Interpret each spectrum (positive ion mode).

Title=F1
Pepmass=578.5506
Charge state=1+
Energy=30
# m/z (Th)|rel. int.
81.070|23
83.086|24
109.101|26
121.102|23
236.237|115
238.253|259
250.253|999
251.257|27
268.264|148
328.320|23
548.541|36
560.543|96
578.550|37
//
Fragments: 268.264 C17H34NO+, 250.253 C17H32N+, 238.253 C16H32N+. Likely formula C37H71NO3 ([M+H]+, ion C37H72NO3+). Likely class: Sphingolipids. Estimated probability 0.99. tR 15.8 min.

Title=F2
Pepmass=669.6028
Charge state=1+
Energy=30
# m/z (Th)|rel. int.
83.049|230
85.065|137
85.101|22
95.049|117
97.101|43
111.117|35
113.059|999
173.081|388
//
Main product ions: 173.081 C8H13O4+, 113.059 C6H9O2+, 83.049 C5H7O+. Likely formula C41H80O6 ([M+H]+, ion C41H81O6+). Estimated probability 0.78. tR 16.1 min.

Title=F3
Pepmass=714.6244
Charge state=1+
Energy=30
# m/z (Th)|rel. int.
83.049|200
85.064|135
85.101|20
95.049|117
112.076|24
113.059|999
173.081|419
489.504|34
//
Assigned ions: 173.081 C8H13O4+, 113.059 C6H9O2+, 85.064 C5H9O+, 83.049 C5H7O+. Best ion formula, uncertain: C42H84NO7+. Estimated probability 0.75. tR 16.0 min.

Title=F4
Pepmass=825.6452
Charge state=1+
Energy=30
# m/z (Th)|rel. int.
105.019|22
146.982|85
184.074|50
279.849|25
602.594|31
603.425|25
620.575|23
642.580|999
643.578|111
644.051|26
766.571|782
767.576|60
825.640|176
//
Peaks explained: 766.571 C42H82NNaO7P+, 146.982 C2H5NaO4P+. Lipid SM 40:1;O3 (C45H91N2O7P, [M+Na]+); chains and positions are not fixed. Estimated probability 0.97. tR 16.1 min.

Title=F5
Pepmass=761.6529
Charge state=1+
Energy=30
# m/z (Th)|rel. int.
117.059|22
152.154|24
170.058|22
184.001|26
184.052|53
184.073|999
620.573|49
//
Fragments: 620.573 C36H79NO4P+, 184.073 C5H15NO4P+. Lipid: SM 38:0;O2 (C43H89N2O6P, [M+H]+). tR 16.1 min.

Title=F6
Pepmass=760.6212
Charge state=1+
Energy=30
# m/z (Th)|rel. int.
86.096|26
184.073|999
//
Level 3: PC O-35:1 | C43H86NO7P | [M+H]+. Only the total of carbons and double bonds is known. tR 15.9 min.

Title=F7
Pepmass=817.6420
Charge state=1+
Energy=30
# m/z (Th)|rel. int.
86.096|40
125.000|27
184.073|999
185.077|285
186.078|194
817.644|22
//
Composition C45H90N2O8P+; not identified further. Another ion of the same compound would help confirm this. Estimated probability 0.94. tR 15.9 min.

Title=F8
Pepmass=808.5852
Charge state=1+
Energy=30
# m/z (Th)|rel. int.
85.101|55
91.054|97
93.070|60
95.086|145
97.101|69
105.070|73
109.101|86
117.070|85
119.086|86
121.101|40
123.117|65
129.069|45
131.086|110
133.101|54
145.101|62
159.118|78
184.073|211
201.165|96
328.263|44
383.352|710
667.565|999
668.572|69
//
Assigned ions: 667.565 C44H75O4+, 383.352 C24H47O3+, 184.073 C5H15NO4P+, 131.086 C10H11+, 95.086 C7H11+, 91.054 C7H7+. Composition C46H83NO8P+; not identified further. Likely class: Glycerophospholipids. Estimated probability 1.00. tR 15.8 min.

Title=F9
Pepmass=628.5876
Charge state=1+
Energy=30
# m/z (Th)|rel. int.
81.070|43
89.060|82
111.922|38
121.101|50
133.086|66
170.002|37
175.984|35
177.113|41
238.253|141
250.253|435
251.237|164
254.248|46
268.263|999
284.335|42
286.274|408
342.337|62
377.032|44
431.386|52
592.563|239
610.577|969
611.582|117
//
Peaks explained: 610.577 C38H76NO4+, 286.274 C17H36NO2+, 268.263 C17H34NO+, 251.237 C17H31O+, 250.253 C17H32N+, 238.253 C16H32N+. Likely formula C38H77NO5 ([M+H]+, ion C38H78NO5+). Likely class: Sphingolipids. Estimated probability 0.97. tR 15.9 min.

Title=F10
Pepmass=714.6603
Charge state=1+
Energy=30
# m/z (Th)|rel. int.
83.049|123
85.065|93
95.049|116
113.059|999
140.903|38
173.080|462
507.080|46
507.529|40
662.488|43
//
Fragment formulas: 173.080 C8H13O4+, 113.059 C6H9O2+, 95.049 C6H7O+, 85.065 C5H9O+, 83.049 C5H7O+. C43H88NO6+ fits the precursor and fragments; [M+NH4]+ of C43H84O6. Structure not assigned. tR 16.1 min.

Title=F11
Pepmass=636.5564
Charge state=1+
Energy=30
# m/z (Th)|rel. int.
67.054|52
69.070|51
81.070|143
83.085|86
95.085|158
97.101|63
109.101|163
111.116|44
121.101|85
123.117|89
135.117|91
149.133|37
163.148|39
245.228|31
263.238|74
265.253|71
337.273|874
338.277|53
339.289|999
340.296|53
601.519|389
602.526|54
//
Fragment formulas: 601.519 C39H69O4+, 339.289 C21H39O3+, 337.273 C21H37O3+. Lipid: DG 18:1_18:2 (C39H70O5, [M+NH4]+). tR 16.0 min.

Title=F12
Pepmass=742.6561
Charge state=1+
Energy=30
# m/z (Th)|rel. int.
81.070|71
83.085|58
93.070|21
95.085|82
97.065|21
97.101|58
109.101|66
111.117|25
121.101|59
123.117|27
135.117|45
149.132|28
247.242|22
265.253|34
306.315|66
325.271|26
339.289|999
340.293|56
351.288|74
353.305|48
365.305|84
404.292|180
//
Precursor ion composition C44H88NO7+; no structure assigned. tR 16.1 min.

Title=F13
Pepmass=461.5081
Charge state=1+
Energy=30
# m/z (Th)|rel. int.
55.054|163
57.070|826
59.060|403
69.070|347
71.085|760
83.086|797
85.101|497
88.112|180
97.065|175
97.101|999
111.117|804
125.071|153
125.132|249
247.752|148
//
Main product ions: 97.101 C7H13+, 57.070 C4H9+. Precursor ion composition C33H65+; no structure assigned. tR 16.1 min.

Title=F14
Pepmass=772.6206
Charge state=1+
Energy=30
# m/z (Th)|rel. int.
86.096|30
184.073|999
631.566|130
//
Fragment formulas: 631.566 C41H75O4+, 184.073 C5H15NO4P+. Lipid: PC O-36:2 (C44H86NO7P, [M+H]+). tR 16.1 min.

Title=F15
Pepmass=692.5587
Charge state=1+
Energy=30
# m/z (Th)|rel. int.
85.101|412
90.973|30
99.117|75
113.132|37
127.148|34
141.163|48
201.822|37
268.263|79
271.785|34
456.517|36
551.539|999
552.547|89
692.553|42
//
Peaks explained: 551.539 C36H71O3+, 268.263 C17H34NO+, 141.163 C10H21+, 99.117 C7H15+, 85.101 C6H13+. Composition C38H79NO7P+; not identified further. Likely class: Glycerophospholipids. Estimated probability 0.96. tR 15.8 min.

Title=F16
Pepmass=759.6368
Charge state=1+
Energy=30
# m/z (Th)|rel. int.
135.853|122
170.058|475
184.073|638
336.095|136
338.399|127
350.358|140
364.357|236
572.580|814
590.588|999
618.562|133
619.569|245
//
Assigned ions: 590.588 C39H76NO2+, 364.357 C24H46NO+, 184.073 C5H15NO4P+, 170.058 C4H13NO4P+. Level 3: SM 38:1;O2 | C43H87N2O6P | [M+H]+. Only the total of carbons and double bonds is known. tR 16.1 min.

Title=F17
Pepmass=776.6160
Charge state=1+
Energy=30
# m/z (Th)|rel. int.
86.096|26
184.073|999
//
Lipid PC 35:0 (C43H86NO8P, [M+H]+); chains and positions are not fixed. Estimated probability 1.00. tR 15.8 min.

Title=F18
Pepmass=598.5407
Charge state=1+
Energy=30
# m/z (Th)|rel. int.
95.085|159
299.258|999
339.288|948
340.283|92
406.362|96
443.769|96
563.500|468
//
Peaks explained: 339.288 C21H39O3+, 299.258 C18H35O3+, 95.085 C7H11+. DG 15:0_18:1, C36H68O5, [M+NH4]+; diacylglycerol by its class-specific fragments. tR 16.1 min.

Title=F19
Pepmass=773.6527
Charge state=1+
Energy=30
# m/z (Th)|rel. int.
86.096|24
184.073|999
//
Lipid SM 39:1;O2 (C44H89N2O6P, [M+H]+); chains and positions are not fixed. Estimated probability 0.97. tR 16.0 min.

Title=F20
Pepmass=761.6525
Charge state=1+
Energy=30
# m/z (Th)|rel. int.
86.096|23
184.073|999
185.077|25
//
[M+H]+ of SM 38:0;O2, C43H89N2O6P (rule-based lipid annotation). tR 15.8 min.

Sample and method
MS platform: Thermo Orbitrap ID-X Tribrid
Sample: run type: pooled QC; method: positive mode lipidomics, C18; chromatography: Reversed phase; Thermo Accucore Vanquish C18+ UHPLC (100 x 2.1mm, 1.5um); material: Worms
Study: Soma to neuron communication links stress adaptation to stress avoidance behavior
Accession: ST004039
